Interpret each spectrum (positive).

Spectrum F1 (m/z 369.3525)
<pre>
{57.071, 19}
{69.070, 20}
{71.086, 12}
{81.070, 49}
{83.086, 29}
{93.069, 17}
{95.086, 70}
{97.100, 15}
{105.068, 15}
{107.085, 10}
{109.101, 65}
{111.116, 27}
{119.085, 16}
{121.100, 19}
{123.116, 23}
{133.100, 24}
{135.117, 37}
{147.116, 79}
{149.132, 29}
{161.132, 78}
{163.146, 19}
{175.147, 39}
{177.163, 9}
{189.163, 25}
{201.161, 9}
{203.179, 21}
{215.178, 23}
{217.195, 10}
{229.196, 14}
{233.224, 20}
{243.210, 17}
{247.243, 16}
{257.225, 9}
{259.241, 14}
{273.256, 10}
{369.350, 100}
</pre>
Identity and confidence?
Ion formula C27H45+; adduct and structure open. Class: Steroids and steroid derivatives. Possibly formed in the source. (p = 1.00).
Assigned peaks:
  m/z 57.071 C4H9+
  m/z 69.070 C5H9+
  m/z 71.086 C5H11+
  m/z 81.070 C6H9+
  m/z 83.086 C6H11+
  m/z 93.069 C7H9+
  m/z 95.086 C7H11+
  m/z 97.100 C7H13+
  m/z 107.085 C8H11+
  m/z 109.101 C8H13+
  m/z 111.116 C8H15+
  m/z 119.085 C9H11+
  m/z 121.100 C9H13+
  m/z 123.116 C9H15+
  m/z 133.100 C10H13+
  m/z 135.117 C10H15+
  m/z 147.116 C11H15+
  m/z 149.132 C11H17+
  m/z 161.132 C12H17+
  m/z 175.147 C13H19+ (C14H26 lost)
  m/z 177.163 C13H21+ (C14H24 lost)
  m/z 189.163 C14H21+ (C13H24 lost)
  m/z 203.179 C15H23+ (C12H22 lost)
  m/z 217.195 C16H25+ (C11H20 lost)
  m/z 243.210 C18H27+ (C9H18 lost)
  m/z 273.256 C20H33+ (C7H12 lost)
  m/z 369.350 C27H45+ precursor

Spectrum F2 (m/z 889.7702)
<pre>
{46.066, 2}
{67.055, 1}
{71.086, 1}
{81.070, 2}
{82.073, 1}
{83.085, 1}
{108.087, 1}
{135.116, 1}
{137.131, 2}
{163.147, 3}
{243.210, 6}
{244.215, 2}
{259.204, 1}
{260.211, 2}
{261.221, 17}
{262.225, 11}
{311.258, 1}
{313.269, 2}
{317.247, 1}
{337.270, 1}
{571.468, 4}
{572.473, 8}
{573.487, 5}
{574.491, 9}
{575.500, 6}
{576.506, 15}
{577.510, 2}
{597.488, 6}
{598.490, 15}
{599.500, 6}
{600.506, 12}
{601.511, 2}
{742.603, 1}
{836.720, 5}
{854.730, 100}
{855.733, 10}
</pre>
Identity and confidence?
No annotation.

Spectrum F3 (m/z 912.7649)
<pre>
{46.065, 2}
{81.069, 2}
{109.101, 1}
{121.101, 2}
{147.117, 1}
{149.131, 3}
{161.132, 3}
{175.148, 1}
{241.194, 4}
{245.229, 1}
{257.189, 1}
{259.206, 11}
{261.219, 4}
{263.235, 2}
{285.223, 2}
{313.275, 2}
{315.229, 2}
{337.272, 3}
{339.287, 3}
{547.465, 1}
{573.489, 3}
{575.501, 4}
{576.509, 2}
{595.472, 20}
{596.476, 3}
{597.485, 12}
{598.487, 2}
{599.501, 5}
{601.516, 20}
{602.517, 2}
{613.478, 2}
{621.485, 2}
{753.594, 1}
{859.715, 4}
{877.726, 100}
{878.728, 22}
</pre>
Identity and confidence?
Level 3: C57H98O7 | [M+NH4]+ | TG 54:6;O or isomer. Only the total of carbons and double bonds is known. Compound class: triacylglycerol.
Assigned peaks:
  m/z 109.101 C8H13+
  m/z 121.101 C9H13+
  m/z 147.117 C11H15+
  m/z 161.132 C12H17+
  m/z 175.148 C13H19+
  m/z 241.194 C18H25+
  m/z 337.272 C21H37O3+
  m/z 595.472 C39H63O4+
  m/z 597.485 C39H65O4+
  m/z 599.501 C39H67O4+
  m/z 601.516 C39H69O4+
  m/z 859.715 C57H95O5+ (2 H2O + NH3 lost)
  m/z 877.726 C57H97O6+ (H2O + NH3 lost)

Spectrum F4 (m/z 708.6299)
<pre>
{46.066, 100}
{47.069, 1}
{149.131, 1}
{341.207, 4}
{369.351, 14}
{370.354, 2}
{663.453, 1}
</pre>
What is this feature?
No annotation.

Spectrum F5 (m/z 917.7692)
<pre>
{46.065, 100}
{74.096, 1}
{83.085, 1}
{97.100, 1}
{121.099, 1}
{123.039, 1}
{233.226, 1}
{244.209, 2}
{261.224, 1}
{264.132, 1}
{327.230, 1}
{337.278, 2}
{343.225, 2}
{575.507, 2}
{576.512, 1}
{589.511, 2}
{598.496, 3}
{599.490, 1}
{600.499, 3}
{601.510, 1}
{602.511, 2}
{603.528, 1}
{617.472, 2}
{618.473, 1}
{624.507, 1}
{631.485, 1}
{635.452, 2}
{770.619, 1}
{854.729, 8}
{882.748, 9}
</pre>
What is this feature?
Unassigned.

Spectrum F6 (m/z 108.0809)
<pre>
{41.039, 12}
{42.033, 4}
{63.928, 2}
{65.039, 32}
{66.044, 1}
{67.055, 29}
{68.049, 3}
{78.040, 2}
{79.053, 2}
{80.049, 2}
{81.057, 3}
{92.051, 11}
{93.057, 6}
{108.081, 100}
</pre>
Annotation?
[M+H]+, C7H9N, Cc1cccc(C)n1, 2,6-Dimethylpyridine [level 2]. Class: Organoheterocyclic compounds / Pyridines and derivatives.
Assigned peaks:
  m/z 41.039 C3H5+ (C4H5N lost)
  m/z 42.033 C2H4N+ (C5H6 lost)
  m/z 65.039 C5H5+ (C2H5N lost)
  m/z 67.055 C5H7+ (C2H3N lost)
  m/z 80.049 C5H6N+ (C2H4 lost)
  m/z 93.057 C6H7N+•
  m/z 108.081 C7H10N+ precursor

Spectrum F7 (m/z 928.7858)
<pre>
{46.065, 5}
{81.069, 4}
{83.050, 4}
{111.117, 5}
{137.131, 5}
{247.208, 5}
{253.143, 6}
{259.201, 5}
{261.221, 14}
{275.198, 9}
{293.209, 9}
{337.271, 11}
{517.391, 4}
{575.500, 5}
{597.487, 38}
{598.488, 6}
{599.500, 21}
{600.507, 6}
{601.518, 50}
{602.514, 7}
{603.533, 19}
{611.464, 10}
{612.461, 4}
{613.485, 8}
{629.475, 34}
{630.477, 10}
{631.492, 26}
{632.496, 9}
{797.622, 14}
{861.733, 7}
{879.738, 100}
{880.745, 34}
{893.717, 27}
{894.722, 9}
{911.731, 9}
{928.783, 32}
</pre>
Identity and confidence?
Unassigned.

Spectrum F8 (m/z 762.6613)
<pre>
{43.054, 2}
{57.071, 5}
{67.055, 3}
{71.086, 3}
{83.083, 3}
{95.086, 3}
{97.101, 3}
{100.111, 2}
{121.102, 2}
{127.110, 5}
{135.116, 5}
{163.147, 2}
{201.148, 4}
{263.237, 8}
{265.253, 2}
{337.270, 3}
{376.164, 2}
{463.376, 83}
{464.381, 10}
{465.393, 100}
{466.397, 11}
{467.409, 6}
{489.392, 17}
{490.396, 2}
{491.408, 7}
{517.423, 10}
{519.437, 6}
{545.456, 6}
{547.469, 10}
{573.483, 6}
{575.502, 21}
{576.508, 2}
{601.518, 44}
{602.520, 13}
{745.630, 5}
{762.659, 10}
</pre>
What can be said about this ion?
Level 3: TG 44:3 | C47H84O6 | [M+NH4]+.
Assigned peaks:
  m/z 57.071 C4H9+
  m/z 135.116 C10H15+
  m/z 201.148 C11H21O3+
  m/z 263.237 C18H31O+
  m/z 463.376 C29H51O4+
  m/z 465.393 C29H53O4+
  m/z 467.409 C29H55O4+
  m/z 489.392 C31H53O4+
  m/z 491.408 C31H55O4+
  m/z 517.423 C33H57O4+
  m/z 545.456 C35H61O4+
  m/z 575.502 C37H67O4+ (C10H21NO2 lost)
  m/z 601.518 C39H69O4+ (C8H19NO2 lost)
  m/z 745.630 C47H85O6+ (NH3 lost)
  m/z 762.659 C47H88NO6+ precursor

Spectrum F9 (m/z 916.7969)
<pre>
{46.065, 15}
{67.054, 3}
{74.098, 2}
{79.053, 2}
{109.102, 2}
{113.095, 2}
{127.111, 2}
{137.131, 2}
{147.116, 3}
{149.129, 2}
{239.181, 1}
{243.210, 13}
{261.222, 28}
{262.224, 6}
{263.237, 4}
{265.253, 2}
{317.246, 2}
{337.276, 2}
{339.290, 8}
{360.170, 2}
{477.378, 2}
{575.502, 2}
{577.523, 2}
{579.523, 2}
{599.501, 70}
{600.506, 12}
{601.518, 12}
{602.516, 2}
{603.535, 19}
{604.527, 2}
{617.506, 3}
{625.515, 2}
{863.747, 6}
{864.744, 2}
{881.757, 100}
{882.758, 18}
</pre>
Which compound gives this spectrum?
Ion formula C57H106NO7+; adduct and structure open. Class: Glycerolipids. (p = 0.94).
Assigned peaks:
  m/z 243.210 C18H27+
  m/z 261.222 C18H29O+
  m/z 263.237 C18H31O+
  m/z 339.290 C21H39O3+
  m/z 599.501 C39H67O4+
  m/z 601.518 C39H69O4+
  m/z 603.535 C39H71O4+
  m/z 863.747 C57H99O5+ (2 H2O + NH3 lost)
  m/z 881.757 C57H101O6+ (H2O + NH3 lost)

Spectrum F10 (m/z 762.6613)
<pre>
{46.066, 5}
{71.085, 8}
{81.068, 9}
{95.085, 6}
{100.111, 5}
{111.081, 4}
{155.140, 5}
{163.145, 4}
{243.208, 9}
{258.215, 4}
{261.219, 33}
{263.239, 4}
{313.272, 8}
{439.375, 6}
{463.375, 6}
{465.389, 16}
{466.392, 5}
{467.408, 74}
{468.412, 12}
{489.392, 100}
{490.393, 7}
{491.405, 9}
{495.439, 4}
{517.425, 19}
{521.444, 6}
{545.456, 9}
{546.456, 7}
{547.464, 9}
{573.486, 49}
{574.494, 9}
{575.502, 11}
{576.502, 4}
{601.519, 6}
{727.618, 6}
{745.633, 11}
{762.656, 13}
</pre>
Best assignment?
[M+NH4]+ of TG 44:3, C47H84O6 (rule-based lipid annotation).
Assigned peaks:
  m/z 46.066 C2H8N+
  m/z 71.085 C5H11+
  m/z 95.085 C7H11+
  m/z 111.081 C7H11O+
  m/z 313.272 C19H37O3+
  m/z 467.408 C29H55O4+
  m/z 489.392 C31H53O4+
  m/z 495.439 C31H59O4+
  m/z 517.425 C33H57O4+
  m/z 545.456 C35H61O4+
  m/z 573.486 C37H65O4+ (C10H23NO2 lost)
  m/z 575.502 C37H67O4+ (C10H21NO2 lost)
  m/z 601.519 C39H69O4+ (C8H19NO2 lost)
  m/z 745.633 C47H85O6+ (NH3 lost)
  m/z 762.656 C47H88NO6+ precursor

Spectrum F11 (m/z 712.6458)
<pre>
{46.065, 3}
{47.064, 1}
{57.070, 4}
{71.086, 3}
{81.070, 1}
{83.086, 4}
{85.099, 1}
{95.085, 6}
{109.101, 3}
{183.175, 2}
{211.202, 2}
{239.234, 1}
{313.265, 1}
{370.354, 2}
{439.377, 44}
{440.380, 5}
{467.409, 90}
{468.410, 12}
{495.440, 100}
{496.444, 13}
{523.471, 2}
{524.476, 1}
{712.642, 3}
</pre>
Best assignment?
Level 3: TG 40:0 | C43H82O6 | [M+NH4]+.
Assigned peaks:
  m/z 95.085 C7H11+
  m/z 439.377 C27H51O4+
  m/z 467.409 C29H55O4+
  m/z 495.440 C31H59O4+
  m/z 712.642 C43H86NO6+ precursor

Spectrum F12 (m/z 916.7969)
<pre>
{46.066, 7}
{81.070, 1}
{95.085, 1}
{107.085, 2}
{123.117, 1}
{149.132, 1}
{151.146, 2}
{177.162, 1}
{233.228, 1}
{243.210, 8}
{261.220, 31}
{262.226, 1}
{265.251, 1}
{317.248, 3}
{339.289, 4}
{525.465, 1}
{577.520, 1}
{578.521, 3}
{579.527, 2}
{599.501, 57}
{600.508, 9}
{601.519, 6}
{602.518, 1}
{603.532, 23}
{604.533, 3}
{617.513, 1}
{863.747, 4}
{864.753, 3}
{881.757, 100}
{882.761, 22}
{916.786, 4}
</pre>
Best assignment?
Ion formula C57H106NO7+; adduct and structure open. Class: Glycerolipids. (p = 0.94).
Assigned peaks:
  m/z 243.210 C18H27+
  m/z 261.220 C18H29O+
  m/z 599.501 C39H67O4+
  m/z 601.519 C39H69O4+
  m/z 603.532 C39H71O4+
  m/z 863.747 C57H99O5+ (2 H2O + NH3 lost)
  m/z 881.757 C57H101O6+ (H2O + NH3 lost)
  m/z 916.786 C57H106NO7+ precursor

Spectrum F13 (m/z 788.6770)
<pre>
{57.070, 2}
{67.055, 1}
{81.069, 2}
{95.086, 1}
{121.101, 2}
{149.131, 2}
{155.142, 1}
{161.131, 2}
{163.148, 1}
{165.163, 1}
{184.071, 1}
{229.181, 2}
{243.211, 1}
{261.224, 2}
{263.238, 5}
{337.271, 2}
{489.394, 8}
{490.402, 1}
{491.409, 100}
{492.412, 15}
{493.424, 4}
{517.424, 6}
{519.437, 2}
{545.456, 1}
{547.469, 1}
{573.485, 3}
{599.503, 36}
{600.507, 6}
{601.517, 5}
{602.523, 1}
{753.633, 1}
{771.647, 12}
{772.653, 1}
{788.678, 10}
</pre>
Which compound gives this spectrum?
triacylglycerol; TG 46:4; C49H86O6; [M+NH4]+.
Assigned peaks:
  m/z 489.394 C31H53O4+
  m/z 491.409 C31H55O4+
  m/z 517.424 C33H57O4+
  m/z 599.503 C39H67O4+ (C10H23NO2 lost)
  m/z 601.517 C39H69O4+ (C10H21NO2 lost)
  m/z 771.647 C49H87O6+ (NH3 lost)
  m/z 788.678 C49H90NO6+ precursor

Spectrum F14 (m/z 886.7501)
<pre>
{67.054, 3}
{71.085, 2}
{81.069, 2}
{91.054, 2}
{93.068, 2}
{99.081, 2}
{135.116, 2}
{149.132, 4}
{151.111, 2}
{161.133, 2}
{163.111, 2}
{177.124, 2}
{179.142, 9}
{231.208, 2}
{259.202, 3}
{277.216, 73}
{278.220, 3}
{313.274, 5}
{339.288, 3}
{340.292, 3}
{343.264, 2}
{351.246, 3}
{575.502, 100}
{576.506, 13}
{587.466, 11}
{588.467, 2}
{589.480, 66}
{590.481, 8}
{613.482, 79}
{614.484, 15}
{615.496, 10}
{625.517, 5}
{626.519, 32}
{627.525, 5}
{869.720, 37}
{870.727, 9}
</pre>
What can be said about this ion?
Tentative composition C55H100NO7+.
Assigned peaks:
  m/z 179.142 C12H19O+
  m/z 277.216 C18H29O2+
  m/z 313.274 C19H37O3+
  m/z 575.502 C37H67O4+
  m/z 587.466 C37H63O5+
  m/z 589.480 C37H65O5+
  m/z 613.482 C39H65O5+
  m/z 615.496 C39H67O5+
  m/z 625.517 C41H69O4+
  m/z 869.720 C55H97O7+ (NH3 lost)

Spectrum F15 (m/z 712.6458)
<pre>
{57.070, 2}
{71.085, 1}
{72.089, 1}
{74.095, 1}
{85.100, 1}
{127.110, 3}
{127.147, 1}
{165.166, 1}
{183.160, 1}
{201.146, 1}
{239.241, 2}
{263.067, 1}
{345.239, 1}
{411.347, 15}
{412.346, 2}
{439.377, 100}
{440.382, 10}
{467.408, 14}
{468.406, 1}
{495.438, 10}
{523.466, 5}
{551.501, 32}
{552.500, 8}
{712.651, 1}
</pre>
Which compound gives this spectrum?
[M+NH4]+ of TG 40:0, C43H82O6 (rule-based lipid annotation).
Assigned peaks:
  m/z 411.347 C25H47O4+
  m/z 439.377 C27H51O4+
  m/z 467.408 C29H55O4+
  m/z 551.501 C35H67O4+ (C8H19NO2 lost)
  m/z 712.651 C43H86NO6+ precursor

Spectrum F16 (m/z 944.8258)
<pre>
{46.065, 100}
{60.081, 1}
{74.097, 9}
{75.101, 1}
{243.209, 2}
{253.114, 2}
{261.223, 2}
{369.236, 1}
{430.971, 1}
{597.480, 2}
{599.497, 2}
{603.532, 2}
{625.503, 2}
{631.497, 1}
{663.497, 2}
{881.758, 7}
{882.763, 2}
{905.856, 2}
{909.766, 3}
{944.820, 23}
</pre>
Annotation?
No annotation.

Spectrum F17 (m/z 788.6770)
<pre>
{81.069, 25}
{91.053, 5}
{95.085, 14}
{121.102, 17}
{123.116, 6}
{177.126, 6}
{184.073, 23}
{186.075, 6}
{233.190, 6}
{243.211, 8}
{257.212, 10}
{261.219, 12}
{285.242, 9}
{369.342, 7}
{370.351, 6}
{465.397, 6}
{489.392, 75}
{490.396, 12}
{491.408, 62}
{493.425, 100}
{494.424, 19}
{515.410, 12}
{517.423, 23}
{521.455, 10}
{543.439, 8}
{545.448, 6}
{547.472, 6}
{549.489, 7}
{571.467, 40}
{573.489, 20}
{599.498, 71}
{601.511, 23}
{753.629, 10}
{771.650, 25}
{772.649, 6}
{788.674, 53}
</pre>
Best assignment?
[M+NH4]+ of TG 46:4, C49H86O6 (rule-based lipid annotation).
Assigned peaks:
  m/z 81.069 C6H9+
  m/z 95.085 C7H11+
  m/z 121.102 C9H13+
  m/z 177.126 C12H17O+
  m/z 233.190 C16H25O+
  m/z 243.211 C18H27+
  m/z 257.212 C15H29O3+
  m/z 285.242 C17H33O3+
  m/z 489.392 C31H53O4+
  m/z 491.408 C31H55O4+
  m/z 493.425 C31H57O4+
  m/z 515.410 C33H55O4+
  m/z 517.423 C33H57O4+
  m/z 521.455 C33H61O4+
  m/z 543.439 C35H59O4+
  m/z 547.472 C35H63O4+
  m/z 549.489 C35H65O4+
  m/z 573.489 C37H65O4+
  m/z 771.650 C49H87O6+ (NH3 lost)
  m/z 788.674 C49H90NO6+ precursor

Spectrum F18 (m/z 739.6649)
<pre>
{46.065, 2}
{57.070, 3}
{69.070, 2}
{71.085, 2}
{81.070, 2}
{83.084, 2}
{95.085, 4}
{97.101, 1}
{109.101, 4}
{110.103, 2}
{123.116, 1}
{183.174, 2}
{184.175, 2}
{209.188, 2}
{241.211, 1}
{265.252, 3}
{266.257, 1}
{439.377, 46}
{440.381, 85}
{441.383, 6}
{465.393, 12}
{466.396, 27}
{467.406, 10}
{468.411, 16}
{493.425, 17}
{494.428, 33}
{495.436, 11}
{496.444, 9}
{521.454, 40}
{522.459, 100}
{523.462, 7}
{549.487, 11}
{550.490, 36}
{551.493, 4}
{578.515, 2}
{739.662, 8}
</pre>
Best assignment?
Not annotated.

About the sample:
Sample origin: Homo sapiens
Mass spectrometer: 6545 Q-TOF LC/MS
Dose: 20 uL injection
Study: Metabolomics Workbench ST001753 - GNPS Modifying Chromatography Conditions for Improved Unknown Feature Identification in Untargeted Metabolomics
